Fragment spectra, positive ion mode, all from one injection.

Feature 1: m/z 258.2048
{104.0700, 100} C4H10NO2+
{172.1322, 63} C9H18NO2+ (C5H10O lost)
{240.1944, 32} C14H26NO2+ (H2O lost)
{86.0596, 31} C4H8NO+
{258.2056, 14} C14H28NO3+ precursor
{116.0698, 5} C5H10NO2+
{84.0804, 4} C5H10N+
Interpretation: C14H28NO3+; most likely C14H27NO3 as [M+H]+. No structure assigned. (p = 0.75). RT 231 s.

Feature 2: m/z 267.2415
{131.1170, 100} C6H15N2O+
{114.0906, 98} C6H12NO+
{267.2414, 84} C16H31N2O+ precursor
{199.1791, 40} C11H23N2O+ (C5H8 lost)
{244.0841, 38}
{262.0948, 8}
{226.0735, 8}
{197.1635, 5} C11H21N2O+ (C5H10 lost)
{143.1169, 4} C7H15N2O+
{93.0692, 4} C7H9+
Interpretation: C16H31N2O+; most likely C16H30N2O as [M+H]+. No structure assigned. (p = 0.95). RT 229 s.

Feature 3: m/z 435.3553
{435.3556, 100} C26H47N2O3+ precursor
{417.3451, 47} C26H45N2O2+ (H2O lost)
{264.2306, 18} C17H30NO+
{400.3188, 10} C26H42NO2+ (H2O + NH3 lost)
{399.3344, 10} C26H43N2O+ (2 H2O lost)
{382.3080, 5} C26H40NO+ (2 H2O + NH3 lost)
{136.1113, 5} C9H14N+
{246.2201, 4} C17H28N+
{214.1423, 3} C11H20NO3+
{96.0802, 3} C6H10N+
{381.3246, 2} C26H41N2+ (3 H2O lost)
{81.0696, 2} C6H9+
Interpretation: C26H47N2O3+; most likely C26H46N2O3 as [M+H]+. No structure assigned. (p = 0.87). RT 222 s.
Chance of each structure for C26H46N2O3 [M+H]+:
NCCC1CC(O)CCC1C=CC1CC(O)CC(C=CC2CCC(O)CC2CCN)C1 (0.16)
OC12CCCCC3CCN4CCCC(CCCCCCC5CCN(CCC1)C2O5)C4O3 (in silico) (0.03)
something else (0.81)

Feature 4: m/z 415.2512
{89.0592, 100} C4H9O2+
{133.0851, 59} C6H13O3+
{177.1111, 14} C8H17O4+
{87.0436, 6} C4H7O2+
Interpretation: Tentative: Nonaethylene glycol (C18H38O10, [M+H]+), O(CCOCCOCCOCCO)CCOCCOCCOCCOCCO, or a close isomer. Class: Organooxygen compounds. RT 219 s.

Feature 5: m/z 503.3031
{89.0592, 100} C4H9O2+
{133.0851, 58} C6H13O3+
{177.1111, 14} C8H17O4+
{87.0436, 9} C4H7O2+
Interpretation: C22H46O12, seen as [M+H]+. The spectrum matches undecaethylene glycol, OCCOCCOCCOCCOCCOCCOCCOCCOCCOCCOCCO (MSI level 2). Stereochemistry is not determined. Compound class: Organooxygen compounds. RT 245 s.

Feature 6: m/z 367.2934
{131.1171, 100} C6H15N2O+
{114.0906, 74} C6H12NO+
{367.2934, 52} C21H39N2O3+ precursor
{145.1003, 27} C11H13+
{331.2724, 17} C21H35N2O+ (2 H2O lost)
{201.1625, 17} C15H21+
{322.1376, 13}
{93.0693, 12} C7H9+
{159.1159, 12} C12H15+
{81.0695, 11} C6H9+
{107.0849, 11} C8H11+
{121.1003, 9} C9H13+
{119.0849, 9} C9H11+
{105.0692, 8} C8H9+
{123.1160, 8} C9H15+
{95.0849, 8} C7H11+
{133.1002, 7} C10H13+
{109.1004, 7} C8H13+
{349.2831, 6} C21H37N2O2+ (H2O lost)
{147.1157, 6} C11H15+
{143.1170, 5} C7H15N2O+
{131.0847, 5} C10H11+
Interpretation: C21H39N2O3+ fits the precursor and fragments; [M+H]+ of C21H38N2O3. Structure not assigned. RT 242 s.

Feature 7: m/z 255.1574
{255.1574, 100} C14H23O4+ precursor
{109.1005, 72} C8H13+
{153.1264, 63} C10H17O+
{97.0642, 52} C6H9O+
{85.0280, 40} C4H5O2+
{237.1472, 19} C14H21O3+ (H2O lost)
{135.1159, 17} C10H15+
{137.0951, 14} C9H13O+
{133.1003, 10} C10H13+
{219.1366, 10} C14H19O2+ (2 H2O lost)
{119.0849, 9} C9H11+
{179.1054, 8} C11H15O2+ (C3H8O2 lost)
{101.0591, 8} C5H9O2+
{181.0846, 7} C10H13O3+ (C4H10O lost)
{95.0849, 5} C7H11+
{107.0849, 5} C8H11+
{127.0382, 5} C6H7O3+
{201.1264, 4} C14H17O+ (3 H2O lost)
{161.0952, 4} C11H13O+ (C3H10O3 lost)
{173.1315, 4} C13H17+ (CH6O4 lost)
Interpretation: Composition C14H23O4+; not identified further. (p = 0.99). RT 218 s.

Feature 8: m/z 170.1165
{97.1005, 100} C7H13+ (C2H3NO2 lost)
{125.0952, 94} C8H13O+ (CH3NO lost)
{107.0848, 93} C8H11+ (CH5NO2 lost)
{170.1164, 75} C9H16NO2+ precursor
{83.0851, 59} C6H11+ (C3H5NO2 lost)
{124.1112, 52} C8H14N+ (CH2O2 lost)
{135.0794, 45} C9H11O+ (H2O + NH3 lost)
{79.0539, 40} C6H7+ (C3H9NO2 lost)
{142.1217, 34} C8H16NO+ (CO lost)
{153.0899, 20} C9H13O2+ (NH3 lost)
{93.0693, 18} C7H9+ (C2H7NO2 lost)
{81.0695, 14} C6H9+ (C3H7NO2 lost)
{86.0595, 12} C4H8NO+ (C5H8O lost)
{100.1113, 12} C6H14N+ (C3H2O2 lost)
{109.1004, 10} C8H13+ (CH3NO2 lost)
{152.1059, 9} C9H14NO+ (H2O lost)
{100.0749, 6} C5H10NO+ (C4H6O lost)
{117.0690, 5} C9H9+ (2 H2O + NH3 lost)
{111.0796, 5} C7H11O+ (C2H5NO lost)
{146.9805, 5}
Interpretation: Composition C9H16NO2+; not identified further. (p = 1.00). RT 228 s.

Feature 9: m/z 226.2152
{226.2151, 100} C14H28NO+ precursor
{90.0907, 66} C4H12NO+
{158.1529, 52} C9H20NO+ (C5H8 lost)
{156.1373, 17} C9H18NO+ (C5H10 lost)
{102.0906, 9} C5H12NO+
{84.0803, 4} C5H10N+
Interpretation: Composition C14H28NO+; not identified further. (p = 0.99). RT 229 s.

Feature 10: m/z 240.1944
{104.0699, 100} C4H10NO2+
{240.1943, 82} C14H26NO2+ precursor
{172.1321, 56} C9H18NO2+ (C5H8 lost)
{87.0435, 23} C4H7O2+
{86.0596, 14} C4H8NO+
{116.0698, 10} C5H10NO2+
{170.1165, 9} C9H16NO2+ (C5H10 lost)
{98.0594, 7} C5H8NO+
{84.0803, 5} C5H10N+
Interpretation: Composition C14H26NO2+; not identified further. (p = 1.00). RT 240 s.

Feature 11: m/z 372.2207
{89.0592, 100} C4H9O2+
{133.0851, 77} C6H13O3+
{327.1994, 38} C14H31O8+ (CH3NO lost)
{117.0540, 30} C5H9O3+
{210.1476, 27} C12H20NO2+
{177.1113, 25} C8H17O4+
{355.1893, 14}
{143.0698, 8} C7H11O3+
{354.2305, 7}
{337.2099, 6}
{182.1531, 5} C11H20NO+
{87.0436, 5} C4H7O2+
{161.0802, 5} C7H13O4+
{99.0433, 5} C5H7O2+
{205.1057, 4}
{100.1111, 4}
{239.1478, 4} C10H23O6+
Interpretation: Composition C15H34NO9+; not identified further. Class: Carboxylic acids and derivatives. (p = 0.97). RT 228 s.

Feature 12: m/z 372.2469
{210.1476, 100} C12H20NO2+
{89.0592, 69}
{133.0851, 51}
{337.2104, 35} C18H29N2O4+ (H2O + NH3 lost)
{327.1992, 28}
{182.1528, 27} C11H20NO+
{372.2502, 23} C18H34N3O5+ precursor
{228.1579, 20} C12H22NO3+
{354.2357, 16} C18H32N3O4+ (H2O lost)
{128.0698, 15} C6H10NO2+
{100.1114, 15} C6H14N+
{177.1110, 14}
{355.2260, 14}
{227.1741, 11} C12H23N2O2+
{245.1841, 10} C12H25N2O3+
{111.0435, 8} C6H7O2+
{140.0697, 5} C7H10NO2+
{100.0750, 5} C5H10NO+
{209.1636, 5} C12H21N2O+
Interpretation: C18H34N3O5+; most likely C18H33N3O5 as [M+H]+. No structure assigned. Class: Fatty Acyls. (p = 0.78). RT 225 s.
Chance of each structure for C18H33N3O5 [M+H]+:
NC(=O)CCCCC(=O)NCCCCCCNC(=O)CCCCC(=O)O (in silico) (0.12)
something else (0.88)

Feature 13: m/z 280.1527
{85.0644, 100} C5H9O+
{196.0956, 52} C10H14NO3+ (C5H8O lost)
{280.1527, 44} C15H22NO4+ precursor
{179.0692, 8} C10H11O3+
{151.0745, 6} C9H11O2+
{178.0851, 6} C10H12NO2+
{262.1422, 6} C15H20NO3+ (H2O lost)
{154.0853, 4} C8H12NO2+
Interpretation: Composition C15H22NO4+; not identified further. (p = 0.99). RT 240 s.

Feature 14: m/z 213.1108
{99.0434, 100} C5H7O2+
{139.0744, 30} C8H11O2+ (C3H6O2 lost)
{113.0589, 23} C6H9O2+
{153.0900, 14} C9H13O2+ (C2H4O2 lost)
{111.0797, 12} C7H11O+
{97.0642, 11} C6H9O+
{129.0901, 9} C7H13O2+ (C4H4O2 lost)
{125.0589, 9} C7H9O2+ (C4H8O2 lost)
{95.0485, 9} C6H7O+
{171.1004, 8} C9H15O3+ (C2H2O lost)
{123.0432, 8} C7H7O2+ (C4H10O2 lost)
{153.0537, 7} C8H9O3+ (C3H8O lost)
{111.0433, 7} C6H7O2+
{101.0590, 5} C5H9O2+
{195.1003, 4} C11H15O3+ (H2O lost)
{181.0847, 4} C10H13O3+ (CH4O lost)
Interpretation: C11H17O4+; most likely C11H16O4 as [M+H]+. No structure assigned. (p = 0.86). RT 243 s.

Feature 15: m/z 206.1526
{206.1527, 100} C13H20NO+ precursor
{127.1109, 16} C8H15O+ (C5H5N lost)
{80.0491, 10} C5H6N+
{99.0798, 10} C6H11O+
{81.0696, 1} C6H9+
{109.1006, 1} C8H13+ (C5H7NO lost)
Interpretation: C13H20NO+; most likely C13H20NO as [M]+. No structure assigned. Class: Pyridines and derivatives. (p = 0.84). RT 219 s.

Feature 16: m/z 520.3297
{89.0592, 100} C4H9O2+
{133.0850, 69} C6H13O3+
{177.1110, 19} C8H17O4+
{503.3031, 10} C22H47O12+ (NH3 lost)
{87.0436, 9} C4H7O2+
Interpretation: C22H46O12, seen as [M+NH4]+. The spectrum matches undecaethylene glycol, OCCOCCOCCOCCOCCOCCOCCOCCOCCOCCOCCO (MSI level 2). Compound class: Organooxygen compounds. RT 242 s.

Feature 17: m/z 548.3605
{89.0592, 100} C4H9O2+
{133.0851, 81} C6H13O3+
{177.1110, 29} C8H17O4+
{503.3029, 19} C22H47O12+ (C2H7N lost)
{548.3628, 13} C24H54NO12+ precursor
{87.0435, 9} C4H7O2+
{221.1372, 5} C10H21O5+
Interpretation: C24H54NO12+; most likely C24H50O12 as [M+NH4]+. No structure assigned. Class: Organooxygen compounds. (p = 0.95). RT 244 s.
Chance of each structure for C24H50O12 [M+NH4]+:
CCOCCOCCOCCOCCOCCOCCOCCOCCOCCOCCOCCO (in silico) (0.13)
something else (0.87)

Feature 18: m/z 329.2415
{243.1689, 100} C12H23N2O3+ (C5H10O lost)
{140.0935, 74}
{157.0963, 65} C7H13N2O2+
{311.2308, 35} C17H31N2O3+ (H2O lost)
{139.0857, 14} C7H11N2O+
{225.1583, 13} C12H21N2O2+
{329.2418, 11} C17H33N2O4+ precursor
{112.0750, 11} C6H10NO+
{84.0804, 9} C5H10N+
{142.0854, 9} C7H12NO2+
{114.0906, 9} C6H12NO+
{111.0910, 9} C6H11N2+
{175.1067, 7} C7H15N2O3+
{98.0594, 7} C5H8NO+
{100.0750, 5} C5H10NO+
{138.1270, 5} C9H16N+
{160.0957, 5} C7H14NO3+
{269.1340, 5}
Interpretation: Tentative composition C17H33N2O4+. (p = 0.77). RT 227 s.

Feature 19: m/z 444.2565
{96.0802, 100} C6H10N+
{444.2567, 30} C22H38NO8+ precursor
{114.0907, 21} C6H12NO+
{94.0646, 19} C6H8N+
{426.2462, 8} C22H36NO7+ (H2O lost)
{79.0539, 7} C6H7+
{101.0591, 5} C5H9O2+
{97.0642, 5} C6H9O+
Interpretation: Tentative composition C22H38NO8+. (p = 0.55). RT 237 s.

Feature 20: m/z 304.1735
{163.0743, 100} C10H11O2+
{181.0847, 65}
{241.1055, 55} C12H17O5+ (C2H9NO lost)
{111.0433, 53} C6H7O2+
{93.0693, 40} C7H9+
{121.0640, 30} C8H9O+
{153.0900, 28} C9H13O2+
{135.0795, 26} C9H11O+
{139.0744, 18} C8H11O2+
{111.0797, 16} C7H11O+
{149.0588, 9} C9H9O2+
{97.0641, 5} C6H9O+
{95.0486, 4} C6H7O+
Interpretation: C14H26NO6+; most likely C14H22O6 as [M+NH4]+. No structure assigned. (p = 0.95). RT 221 s.

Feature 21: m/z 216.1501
{216.1502, 100} C12H23ClN+ precursor
{134.0722, 42} C6H13ClN+ (C6H10 lost)
{83.0851, 12} C6H11+
{81.0695, 7} C6H9+
{98.0958, 3} C6H12N+
Interpretation: C12H23ClN+; most likely C12H22ClN as [M+H]+. No structure assigned. (p = 0.99). RT 231 s.
Chance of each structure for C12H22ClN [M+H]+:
2-chloro-N-cyclohexylcyclohexan-1-amine, ClC1CCCCC1NC1CCCCC1 (0.36)
4-chloro-N-cyclohexylcyclohexan-1-amine, ClC1CCC(NC2CCCCC2)CC1 (0.06)
N-[(3-chlorocyclopentyl)methyl]cyclohexanamine, ClC1CCC(CNC2CCCCC2)C1 (0.05)
N-[(2-chlorocyclopentyl)methyl]cyclohexanamine, ClC1CCCC1CNC1CCCCC1 (0.04)
something else (0.49)

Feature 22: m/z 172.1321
{109.1004, 100} C8H13+ (CH5NO2 lost)
{148.9760, 17}
{155.1055, 11} C9H15O2+ (NH3 lost)
{119.0847, 8} C9H11+ (2 H2O + NH3 lost)
{95.0848, 7} C7H11+ (C2H7NO2 lost)
{137.0951, 7} C9H13O+ (H2O + NH3 lost)
{130.9655, 6}
{81.0694, 5} C6H9+ (C3H9NO2 lost)
{83.0850, 5} C6H11+ (C3H7NO2 lost)
{125.9601, 4}
{154.1215, 4} C9H16NO+ (H2O lost)
{111.0796, 4} C7H11O+ (C2H7NO lost)
Interpretation: Composition C9H18NO2+; not identified further. (p = 1.00). RT 234 s.

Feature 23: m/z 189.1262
{189.1262, 100} C13H17O+ precursor
{171.1158, 62} C13H15+ (H2O lost)
{156.0924, 23} C12H12+•
{145.1003, 18} C11H13+ (C2H4O lost)
{147.1158, 15} C11H15+ (C2H2O lost)
{159.1159, 12} C12H15+ (CH2O lost)
{119.0848, 8} C9H11+ (C4H6O lost)
{174.1028, 5}
{105.0692, 4} C8H9+ (C5H8O lost)
{147.0795, 4} C10H11O+ (C3H6 lost)
{143.0846, 3} C11H11+ (C2H6O lost)
Interpretation: Composition C13H17O+; not identified further. (p = 1.00). RT 238 s.

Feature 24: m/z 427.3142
{215.1742, 100} C11H23N2O2+
{147.1119, 81} C6H15N2O2+
{427.3143, 36} C23H43N2O5+ precursor
{114.0907, 30} C6H12NO+
{101.0591, 19} C5H9O2+
{159.1159, 18} C12H15+
{130.0855, 14} C6H12NO2+
{341.2412, 13} C18H33N2O4+ (C5H10O lost)
{409.3041, 13} C23H41N2O4+ (H2O lost)
{197.1635, 12} C11H21N2O+
{81.0695, 11} C6H9+
{195.1365, 10} C12H19O2+
{85.0643, 8} C5H9O+
{151.1107, 8} C10H15O+
{88.0752, 8} C4H10NO+
{149.1315, 8} C11H17+
{177.1263, 7} C12H17O+
{93.0693, 7} C7H9+
{107.0849, 7} C8H11+
{112.0749, 7} C6H10NO+
{135.1160, 5} C10H15+
{133.1003, 5} C10H13+
Interpretation: C23H43N2O5+; most likely C23H42N2O5 as [M+H]+. No structure assigned. (p = 0.86). RT 235 s.

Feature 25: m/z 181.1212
{125.0589, 100} C7H9O2+ (C4H8 lost)
{163.1107, 98} C11H15O+ (H2O lost)
{181.1211, 47} C11H17O2+ precursor
{83.0488, 31} C5H7O+ (C6H10O lost)
{97.0642, 19} C6H9O+ (C5H8O lost)
{93.0693, 15} C7H9+ (C4H8O2 lost)
{139.0744, 15} C8H11O2+ (C3H6 lost)
{121.0640, 14} C8H9O+ (C3H8O lost)
{163.0745, 13}
{135.0795, 12} C9H11O+ (C2H6O lost)
{95.0486, 12} C6H7O+ (C5H10O lost)
{121.1004, 9} C9H13+ (C2H4O2 lost)
{111.0797, 9} C7H11O+ (C4H6O lost)
{145.1003, 8} C11H13+ (2 H2O lost)
{107.0849, 7} C8H11+ (C3H6O2 lost)
{79.0539, 5} C6H7+
{123.0434, 5} C7H7O2+ (C4H10 lost)
Interpretation: C11H17O2+; most likely C11H16O2 as [M+H]+. No structure assigned. (p = 0.93). RT 239 s.
Chance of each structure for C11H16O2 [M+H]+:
3-methyl-1-(7-oxabicyclo[2.2.1]heptan-2-yl)but-2-en-1-one, CC(C)=CC(=O)C1CC2CCC1O2 (0.10)
2,2-dimethyl-5,6,7,8-tetrahydro-3H-chromen-4-one, CC1(C)CC(=O)C2=C(CCCC2)O1 (0.06)
CC(C)=CC(=O)CC1CCCC1=O (in silico) (0.03)
something else (0.81)

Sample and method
Source given for the study: environmental samples
Mass spectrometer: Q Exactive
Preparation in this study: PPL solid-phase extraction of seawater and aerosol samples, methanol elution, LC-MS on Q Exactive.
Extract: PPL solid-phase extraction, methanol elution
Time: bloom 1
Title: IIN - MART2018 Sea Spray Aerosol
Accession: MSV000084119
